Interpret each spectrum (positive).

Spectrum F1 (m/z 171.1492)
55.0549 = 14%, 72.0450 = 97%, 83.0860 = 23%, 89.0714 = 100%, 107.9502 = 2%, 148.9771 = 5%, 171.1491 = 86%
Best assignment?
C9H19N2O+; most likely C9H18N2O as [M+H]+. No structure assigned. tR 557 s.
Assigned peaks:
  171.1491 = precursor
  89.0714 = C3H9N2O+ (loss of C6H10)
  83.0860 = C6H11+ (loss of C3H8N2O)
  72.0450 = C3H6NO+ (loss of C6H13N)
  55.0549 = C4H7+
Chance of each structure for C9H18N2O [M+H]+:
  3-Cyclohexyl-1,1-dimethylurea, CN(C)C(=O)NC1CCCCC1, p=0.24
  not listed, p=0.76

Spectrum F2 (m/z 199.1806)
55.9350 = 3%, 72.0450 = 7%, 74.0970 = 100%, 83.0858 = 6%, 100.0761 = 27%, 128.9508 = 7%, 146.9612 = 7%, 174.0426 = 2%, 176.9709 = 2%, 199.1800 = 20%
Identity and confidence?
C11H23N2O+; most likely C11H22N2O as [M+H]+. No structure assigned. tR 561 s.
Assigned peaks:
  199.1800 = precursor
  100.0761 = C5H10NO+ (loss of C6H13N)
  83.0858 = C6H11+
  74.0970 = C4H12N+
  72.0450 = C3H6NO+
Chance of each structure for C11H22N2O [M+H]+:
  3-cyclohexyl-1,1-diethylurea, CCN(CC)C(=O)NC1CCCCC1, p=0.20
  not listed, p=0.80

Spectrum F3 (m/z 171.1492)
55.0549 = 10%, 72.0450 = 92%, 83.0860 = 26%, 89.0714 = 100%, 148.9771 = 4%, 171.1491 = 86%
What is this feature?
C9H19N2O+; most likely C9H18N2O as [M+H]+. No structure assigned. tR 562 s.
Assigned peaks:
  171.1491 = precursor
  89.0714 = C3H9N2O+ (loss of C6H10)
  83.0860 = C6H11+ (loss of C3H8N2O)
  72.0450 = C3H6NO+ (loss of C6H13N)
  55.0549 = C4H7+
Chance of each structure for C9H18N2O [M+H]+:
  3-Cyclohexyl-1,1-dimethylurea, CN(C)C(=O)NC1CCCCC1, p=0.24
  not listed, p=0.76

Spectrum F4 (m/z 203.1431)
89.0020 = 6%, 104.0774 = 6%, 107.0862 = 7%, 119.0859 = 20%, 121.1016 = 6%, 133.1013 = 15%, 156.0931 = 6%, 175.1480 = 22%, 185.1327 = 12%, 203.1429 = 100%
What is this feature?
The ion is C14H19O+. tR 562 s.
Assigned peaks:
  203.1429 = precursor
  185.1327 = C14H17+ (loss of H2O)
  175.1480 = C13H19+ (loss of CO)
  156.0931 = C12H12+•
  133.1013 = C10H13+ (loss of C4H6O)
  121.1016 = C9H13+ (loss of C5H6O)
  119.0859 = C9H11+ (loss of C5H8O)
  107.0862 = C8H11+ (loss of C6H8O)

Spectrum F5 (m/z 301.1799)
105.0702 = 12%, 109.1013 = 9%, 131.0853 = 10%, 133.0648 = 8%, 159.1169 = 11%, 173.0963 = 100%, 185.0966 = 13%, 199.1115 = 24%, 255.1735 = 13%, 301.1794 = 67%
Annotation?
The ion is C19H25O3+. Class: Prenol lipids. tR 563 s.
Assigned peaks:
  301.1794 = precursor
  199.1115 = C14H15O+
  185.0966 = C13H13O+
  173.0963 = C12H13O+
  159.1169 = C12H15+
  133.0648 = C9H9O+
  131.0853 = C10H11+
  109.1013 = C8H13+
  105.0702 = C8H9+

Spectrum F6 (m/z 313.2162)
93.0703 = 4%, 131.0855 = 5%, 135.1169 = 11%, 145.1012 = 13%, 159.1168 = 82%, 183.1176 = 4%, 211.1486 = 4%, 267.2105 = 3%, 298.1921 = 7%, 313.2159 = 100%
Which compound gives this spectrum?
The ion is C21H29O2+. tR 564 s.
Assigned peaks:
  313.2159 = precursor
  211.1486 = C16H19+
  183.1176 = C14H15+
  159.1168 = C12H15+
  145.1012 = C11H13+
  135.1169 = C10H15+
  131.0855 = C10H11+
  93.0703 = C7H9+

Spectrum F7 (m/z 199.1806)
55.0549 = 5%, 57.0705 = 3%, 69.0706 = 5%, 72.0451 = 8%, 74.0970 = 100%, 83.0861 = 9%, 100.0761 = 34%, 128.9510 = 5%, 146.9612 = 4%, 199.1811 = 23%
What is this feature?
C11H23N2O+; most likely C11H22N2O as [M+H]+. No structure assigned. Class: Organic carbonic acids and derivatives. tR 566 s.
Assigned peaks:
  199.1811 = precursor
  100.0761 = C5H10NO+ (loss of C6H13N)
  83.0861 = C6H11+
  74.0970 = C4H12N+
  72.0451 = C3H6NO+
  69.0706 = C5H9+
  55.0549 = C4H7+
Chance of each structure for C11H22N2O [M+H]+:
  3-cyclohexyl-1,1-diethylurea, CCN(CC)C(=O)NC1CCCCC1, p=0.20
  not listed, p=0.80

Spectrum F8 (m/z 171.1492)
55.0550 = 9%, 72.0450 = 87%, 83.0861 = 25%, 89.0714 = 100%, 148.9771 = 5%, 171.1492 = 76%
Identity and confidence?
C9H19N2O+; most likely C9H18N2O as [M+H]+. No structure assigned. tR 567 s.
Assigned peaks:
  171.1492 = precursor
  89.0714 = C3H9N2O+ (loss of C6H10)
  83.0861 = C6H11+ (loss of C3H8N2O)
  72.0450 = C3H6NO+ (loss of C6H13N)
  55.0550 = C4H7+
Chance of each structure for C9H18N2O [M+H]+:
  3-Cyclohexyl-1,1-dimethylurea, CN(C)C(=O)NC1CCCCC1, p=0.24
  not listed, p=0.76

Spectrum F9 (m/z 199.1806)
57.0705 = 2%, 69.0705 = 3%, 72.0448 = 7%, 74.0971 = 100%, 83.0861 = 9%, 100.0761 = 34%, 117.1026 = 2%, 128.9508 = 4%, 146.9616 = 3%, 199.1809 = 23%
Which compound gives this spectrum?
C11H23N2O+; most likely C11H22N2O as [M+H]+. No structure assigned. Class: Organic carbonic acids and derivatives. tR 571 s.
Assigned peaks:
  199.1809 = precursor
  100.0761 = C5H10NO+ (loss of C6H13N)
  83.0861 = C6H11+
  74.0971 = C4H12N+
  72.0448 = C3H6NO+
Chance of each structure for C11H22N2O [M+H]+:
  3-cyclohexyl-1,1-diethylurea, CCN(CC)C(=O)NC1CCCCC1, p=0.20
  not listed, p=0.80

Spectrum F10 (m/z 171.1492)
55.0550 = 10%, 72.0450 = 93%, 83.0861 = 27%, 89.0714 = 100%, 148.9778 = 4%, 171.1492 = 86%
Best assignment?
C9H19N2O+; most likely C9H18N2O as [M+H]+. No structure assigned. tR 572 s.
Assigned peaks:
  171.1492 = precursor
  89.0714 = C3H9N2O+ (loss of C6H10)
  83.0861 = C6H11+ (loss of C3H8N2O)
  72.0450 = C3H6NO+ (loss of C6H13N)
  55.0550 = C4H7+
Chance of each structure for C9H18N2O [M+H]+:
  3-Cyclohexyl-1,1-dimethylurea, CN(C)C(=O)NC1CCCCC1, p=0.24
  not listed, p=0.76

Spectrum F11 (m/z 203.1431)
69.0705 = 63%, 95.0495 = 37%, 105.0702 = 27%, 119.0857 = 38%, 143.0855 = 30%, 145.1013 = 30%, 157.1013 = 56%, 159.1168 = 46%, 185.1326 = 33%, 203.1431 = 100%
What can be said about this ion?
The ion is C14H19O+. tR 575 s.
Assigned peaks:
  203.1431 = precursor
  185.1326 = C14H17+ (loss of H2O)
  159.1168 = C12H15+ (loss of C2H4O)
  157.1013 = C12H13+ (loss of C2H6O)
  145.1013 = C11H13+ (loss of C3H6O)
  143.0855 = C11H11+ (loss of C3H8O)
  119.0857 = C9H11+ (loss of C5H8O)
  105.0702 = C8H9+ (loss of C6H10O)
  95.0495 = C6H7O+
  69.0705 = C5H9+

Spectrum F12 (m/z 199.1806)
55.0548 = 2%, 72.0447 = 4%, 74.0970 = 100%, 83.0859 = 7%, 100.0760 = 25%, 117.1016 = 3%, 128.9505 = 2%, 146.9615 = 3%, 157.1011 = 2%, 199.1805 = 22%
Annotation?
C11H23N2O+; most likely C11H22N2O as [M+H]+. No structure assigned. Class: Organic carbonic acids and derivatives. tR 577 s.
Assigned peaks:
  199.1805 = precursor
  100.0760 = C5H10NO+ (loss of C6H13N)
  83.0859 = C6H11+
  74.0970 = C4H12N+
  72.0447 = C3H6NO+
Chance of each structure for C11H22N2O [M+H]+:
  3-cyclohexyl-1,1-diethylurea, CCN(CC)C(=O)NC1CCCCC1, p=0.20
  not listed, p=0.80

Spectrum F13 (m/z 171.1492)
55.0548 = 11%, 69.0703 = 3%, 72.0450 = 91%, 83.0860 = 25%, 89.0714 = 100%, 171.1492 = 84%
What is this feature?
C9H19N2O+; most likely C9H18N2O as [M+H]+. No structure assigned. tR 578 s.
Assigned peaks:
  171.1492 = precursor
  89.0714 = C3H9N2O+ (loss of C6H10)
  83.0860 = C6H11+ (loss of C3H8N2O)
  72.0450 = C3H6NO+ (loss of C6H13N)
  55.0548 = C4H7+
Chance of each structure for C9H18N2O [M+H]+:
  3-Cyclohexyl-1,1-dimethylurea, CN(C)C(=O)NC1CCCCC1, p=0.24
  not listed, p=0.76

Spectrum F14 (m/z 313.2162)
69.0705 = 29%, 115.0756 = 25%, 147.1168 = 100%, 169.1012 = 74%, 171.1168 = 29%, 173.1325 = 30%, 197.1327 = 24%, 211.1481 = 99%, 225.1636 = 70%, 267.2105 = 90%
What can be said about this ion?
The ion is C21H29O2+. Class: Prenol lipids. tR 581 s.
Assigned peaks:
  267.2105 = C20H27+ (loss of CH2O2)
  225.1636 = C17H21+ (loss of C4H8O2)
  211.1481 = C16H19+
  197.1327 = C15H17+
  173.1325 = C13H17+
  171.1168 = C13H15+
  169.1012 = C13H13+
  147.1168 = C11H15+
  115.0756 = C6H11O2+
  69.0705 = C5H9+

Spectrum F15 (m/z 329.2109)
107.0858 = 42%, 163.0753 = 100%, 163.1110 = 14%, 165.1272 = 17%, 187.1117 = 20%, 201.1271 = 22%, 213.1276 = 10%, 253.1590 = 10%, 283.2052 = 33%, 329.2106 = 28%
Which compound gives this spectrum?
The ion is C21H29O3+. tR 581 s.
Assigned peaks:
  329.2106 = precursor
  283.2052 = C20H27O+ (loss of CH2O2)
  253.1590 = C18H21O+ (loss of C3H8O2)
  213.1276 = C15H17O+
  201.1271 = C14H17O+
  187.1117 = C13H15O+
  165.1272 = C11H17O+
  163.0753 = C10H11O2+
  107.0858 = C8H11+

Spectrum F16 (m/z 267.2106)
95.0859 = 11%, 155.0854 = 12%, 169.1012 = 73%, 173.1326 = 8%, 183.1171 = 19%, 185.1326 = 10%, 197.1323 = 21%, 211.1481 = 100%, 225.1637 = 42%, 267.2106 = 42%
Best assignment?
The ion is C20H27+. tR 581 s.
Assigned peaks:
  267.2106 = precursor
  225.1637 = C17H21+ (loss of C3H6)
  211.1481 = C16H19+ (loss of C4H8)
  197.1323 = C15H17+ (loss of C5H10)
  185.1326 = C14H17+ (loss of C6H10)
  183.1171 = C14H15+ (loss of C6H12)
  173.1326 = C13H17+ (loss of C7H10)
  169.1012 = C13H13+ (loss of C7H14)
  155.0854 = C12H11+
  95.0859 = C7H11+

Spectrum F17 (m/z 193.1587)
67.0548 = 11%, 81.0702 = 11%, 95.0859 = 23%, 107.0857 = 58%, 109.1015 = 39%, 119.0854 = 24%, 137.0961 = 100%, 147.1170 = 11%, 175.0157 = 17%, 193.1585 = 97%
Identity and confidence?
C13H21O+; most likely C13H20O as [M+H]+. No structure assigned. tR 582 s.
Assigned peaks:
  193.1585 = precursor
  147.1170 = C11H15+ (loss of C2H6O)
  137.0961 = C9H13O+ (loss of C4H8)
  119.0854 = C9H11+ (loss of C4H10O)
  109.1015 = C8H13+ (loss of C5H8O)
  107.0857 = C8H11+ (loss of C5H10O)
  95.0859 = C7H11+ (loss of C6H10O)
  81.0702 = C6H9+
  67.0548 = C5H7+
Chance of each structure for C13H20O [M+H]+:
  beta-ionone, CC(=O)C=CC1=C(C)CCCC1(C)C, p=0.29
  2-methyl-3-(2,6,6-trimethylcyclohex-2-en-1-yl)prop-2-enal, CC(C=O)=CC1C(C)=CCCC1(C)C, p=0.04
  3a,6-dimethyl-6a-propan-2-yl-3,4-dihydro-1H-pentalen-2-one, CC1=CCC2(C)CC(=O)CC12C(C)C, p=0.04
  CC(C)=C1CCC2(C)CC(=O)CC12C, p=0.03
  not listed, p=0.60

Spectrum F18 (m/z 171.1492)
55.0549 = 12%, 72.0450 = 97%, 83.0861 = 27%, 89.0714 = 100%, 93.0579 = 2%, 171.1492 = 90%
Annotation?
C9H19N2O+; most likely C9H18N2O as [M+H]+. No structure assigned. tR 583 s.
Assigned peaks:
  171.1492 = precursor
  89.0714 = C3H9N2O+ (loss of C6H10)
  83.0861 = C6H11+ (loss of C3H8N2O)
  72.0450 = C3H6NO+ (loss of C6H13N)
  55.0549 = C4H7+
Chance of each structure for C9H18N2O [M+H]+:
  3-Cyclohexyl-1,1-dimethylurea, CN(C)C(=O)NC1CCCCC1, p=0.24
  not listed, p=0.76

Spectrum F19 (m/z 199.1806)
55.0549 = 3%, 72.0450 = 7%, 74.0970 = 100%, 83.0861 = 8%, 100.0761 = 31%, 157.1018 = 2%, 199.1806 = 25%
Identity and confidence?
C11H23N2O+; most likely C11H22N2O as [M+H]+. No structure assigned. Class: Organic carbonic acids and derivatives. tR 584 s.
Assigned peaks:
  199.1806 = precursor
  100.0761 = C5H10NO+ (loss of C6H13N)
  83.0861 = C6H11+
  74.0970 = C4H12N+
  72.0450 = C3H6NO+
Chance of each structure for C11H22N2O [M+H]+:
  3-cyclohexyl-1,1-diethylurea, CCN(CC)C(=O)NC1CCCCC1, p=0.20
  not listed, p=0.80

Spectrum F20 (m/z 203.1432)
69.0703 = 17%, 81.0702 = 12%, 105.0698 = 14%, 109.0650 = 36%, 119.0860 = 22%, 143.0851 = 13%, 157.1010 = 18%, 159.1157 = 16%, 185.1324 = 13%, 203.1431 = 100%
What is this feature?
The ion is C14H19O+. tR 586 s.
Assigned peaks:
  203.1431 = precursor
  185.1324 = C14H17+ (loss of H2O)
  157.1010 = C12H13+ (loss of C2H6O)
  143.0851 = C11H11+ (loss of C3H8O)
  119.0860 = C9H11+ (loss of C5H8O)
  109.0650 = C7H9O+ (loss of C7H10)
  105.0698 = C8H9+ (loss of C6H10O)
  81.0702 = C6H9+
  69.0703 = C5H9+

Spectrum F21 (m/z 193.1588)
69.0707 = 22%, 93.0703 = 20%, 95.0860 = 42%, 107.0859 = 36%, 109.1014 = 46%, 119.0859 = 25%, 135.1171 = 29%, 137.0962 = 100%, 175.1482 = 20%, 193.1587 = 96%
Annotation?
C13H21O+; most likely C13H20O as [M+H]+. No structure assigned. tR 587 s.
Assigned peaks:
  193.1587 = precursor
  175.1482 = C13H19+ (loss of H2O)
  137.0962 = C9H13O+ (loss of C4H8)
  135.1171 = C10H15+ (loss of C3H6O)
  119.0859 = C9H11+ (loss of C4H10O)
  109.1014 = C8H13+ (loss of C5H8O)
  107.0859 = C8H11+ (loss of C5H10O)
  95.0860 = C7H11+ (loss of C6H10O)
  93.0703 = C7H9+
  69.0707 = C5H9+
Chance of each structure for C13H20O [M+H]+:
  beta-ionone, CC(=O)C=CC1=C(C)CCCC1(C)C, p=0.29
  2-methyl-3-(2,6,6-trimethylcyclohex-2-en-1-yl)prop-2-enal, CC(C=O)=CC1C(C)=CCCC1(C)C, p=0.04
  3a,6-dimethyl-6a-propan-2-yl-3,4-dihydro-1H-pentalen-2-one, CC1=CCC2(C)CC(=O)CC12C(C)C, p=0.04
  CC(C)=C1CCC2(C)CC(=O)CC12C, p=0.03
  not listed, p=0.60

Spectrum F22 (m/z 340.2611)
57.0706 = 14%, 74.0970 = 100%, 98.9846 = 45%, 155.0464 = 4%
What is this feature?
Not annotated. tR 588 s.

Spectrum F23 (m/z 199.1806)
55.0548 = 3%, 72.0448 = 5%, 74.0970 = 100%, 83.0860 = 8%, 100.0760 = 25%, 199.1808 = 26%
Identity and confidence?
C11H23N2O+; most likely C11H22N2O as [M+H]+. No structure assigned. Class: Organic carbonic acids and derivatives. tR 590 s.
Assigned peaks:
  199.1808 = precursor
  100.0760 = C5H10NO+ (loss of C6H13N)
  83.0860 = C6H11+
  74.0970 = C4H12N+
  72.0448 = C3H6NO+
Chance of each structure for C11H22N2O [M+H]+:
  3-cyclohexyl-1,1-diethylurea, CCN(CC)C(=O)NC1CCCCC1, p=0.20
  not listed, p=0.80

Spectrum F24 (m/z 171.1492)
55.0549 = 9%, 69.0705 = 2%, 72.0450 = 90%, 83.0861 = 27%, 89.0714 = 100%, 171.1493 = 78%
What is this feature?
C9H19N2O+; most likely C9H18N2O as [M+H]+. No structure assigned. tR 594 s.
Assigned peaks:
  171.1493 = precursor
  89.0714 = C3H9N2O+ (loss of C6H10)
  83.0861 = C6H11+ (loss of C3H8N2O)
  72.0450 = C3H6NO+ (loss of C6H13N)
  55.0549 = C4H7+
Chance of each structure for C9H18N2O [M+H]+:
  3-Cyclohexyl-1,1-dimethylurea, CN(C)C(=O)NC1CCCCC1, p=0.24
  not listed, p=0.76

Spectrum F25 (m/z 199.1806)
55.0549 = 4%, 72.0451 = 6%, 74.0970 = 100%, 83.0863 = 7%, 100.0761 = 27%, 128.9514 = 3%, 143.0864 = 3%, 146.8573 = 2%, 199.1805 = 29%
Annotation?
C11H23N2O+; most likely C11H22N2O as [M+H]+. No structure assigned. Class: Organic carbonic acids and derivatives. tR 596 s.
Assigned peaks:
  199.1805 = precursor
  100.0761 = C5H10NO+ (loss of C6H13N)
  83.0863 = C6H11+
  74.0970 = C4H12N+
  72.0451 = C3H6NO+
Chance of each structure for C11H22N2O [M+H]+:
  3-cyclohexyl-1,1-diethylurea, CCN(CC)C(=O)NC1CCCCC1, p=0.20
  not listed, p=0.80

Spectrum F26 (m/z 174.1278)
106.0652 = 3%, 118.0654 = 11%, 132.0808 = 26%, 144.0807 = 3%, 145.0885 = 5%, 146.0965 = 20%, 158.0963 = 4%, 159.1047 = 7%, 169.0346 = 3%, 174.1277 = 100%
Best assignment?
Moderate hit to 2,2,4-Trimethyl-1,2-dihydroquinoline, CC1=CC(C)(C)Nc2ccccc21; C12H15N as [M+H]+. The formula is firmer than the structure. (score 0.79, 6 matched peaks). tR 599 s.
Assigned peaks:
  174.1277 = precursor
  159.1047 = C11H13N+•
  158.0963 = C11H12N+ (loss of CH4)
  145.0885 = C10H11N+•
  144.0807 = C10H10N+ (loss of C2H6)
  132.0808 = C9H10N+ (loss of C3H6)
  118.0654 = C8H8N+ (loss of C4H8)

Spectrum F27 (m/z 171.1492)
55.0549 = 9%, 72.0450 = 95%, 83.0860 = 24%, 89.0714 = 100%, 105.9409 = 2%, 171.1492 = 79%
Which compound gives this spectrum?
C9H19N2O+; most likely C9H18N2O as [M+H]+. No structure assigned. tR 600 s.
Assigned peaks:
  171.1492 = precursor
  89.0714 = C3H9N2O+ (loss of C6H10)
  83.0860 = C6H11+ (loss of C3H8N2O)
  72.0450 = C3H6NO+ (loss of C6H13N)
  55.0549 = C4H7+
Chance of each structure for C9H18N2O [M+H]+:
  3-Cyclohexyl-1,1-dimethylurea, CN(C)C(=O)NC1CCCCC1, p=0.24
  not listed, p=0.76

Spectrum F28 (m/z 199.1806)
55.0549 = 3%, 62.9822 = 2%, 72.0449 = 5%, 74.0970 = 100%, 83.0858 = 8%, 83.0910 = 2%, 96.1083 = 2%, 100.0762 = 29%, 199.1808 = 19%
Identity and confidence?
C11H23N2O+; most likely C11H22N2O as [M+H]+. No structure assigned. Class: Organic carbonic acids and derivatives. tR 601 s.
Assigned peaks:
  199.1808 = precursor
  100.0762 = C5H10NO+ (loss of C6H13N)
  83.0858 = C6H11+
  74.0970 = C4H12N+
  72.0449 = C3H6NO+
Chance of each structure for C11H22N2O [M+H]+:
  3-cyclohexyl-1,1-diethylurea, CCN(CC)C(=O)NC1CCCCC1, p=0.20
  not listed, p=0.80

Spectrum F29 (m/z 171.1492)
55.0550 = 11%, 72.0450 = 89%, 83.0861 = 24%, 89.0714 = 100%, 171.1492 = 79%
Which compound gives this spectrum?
C9H19N2O+; most likely C9H18N2O as [M+H]+. No structure assigned. tR 605 s.
Assigned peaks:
  171.1492 = precursor
  89.0714 = C3H9N2O+ (loss of C6H10)
  83.0861 = C6H11+ (loss of C3H8N2O)
  72.0450 = C3H6NO+ (loss of C6H13N)
  55.0550 = C4H7+
Chance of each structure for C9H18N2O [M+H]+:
  3-Cyclohexyl-1,1-dimethylurea, CN(C)C(=O)NC1CCCCC1, p=0.24
  not listed, p=0.76

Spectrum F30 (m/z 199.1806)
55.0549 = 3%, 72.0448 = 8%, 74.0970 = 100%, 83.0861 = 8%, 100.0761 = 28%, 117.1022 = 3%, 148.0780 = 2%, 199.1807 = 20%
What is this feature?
C11H23N2O+; most likely C11H22N2O as [M+H]+. No structure assigned. Class: Organic carbonic acids and derivatives. tR 607 s.
Assigned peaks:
  199.1807 = precursor
  100.0761 = C5H10NO+ (loss of C6H13N)
  83.0861 = C6H11+
  74.0970 = C4H12N+
  72.0448 = C3H6NO+
Chance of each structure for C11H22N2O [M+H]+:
  3-cyclohexyl-1,1-diethylurea, CCN(CC)C(=O)NC1CCCCC1, p=0.20
  not listed, p=0.80

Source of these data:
Acquired on: Q Exactive HF
Run type: blank
Project: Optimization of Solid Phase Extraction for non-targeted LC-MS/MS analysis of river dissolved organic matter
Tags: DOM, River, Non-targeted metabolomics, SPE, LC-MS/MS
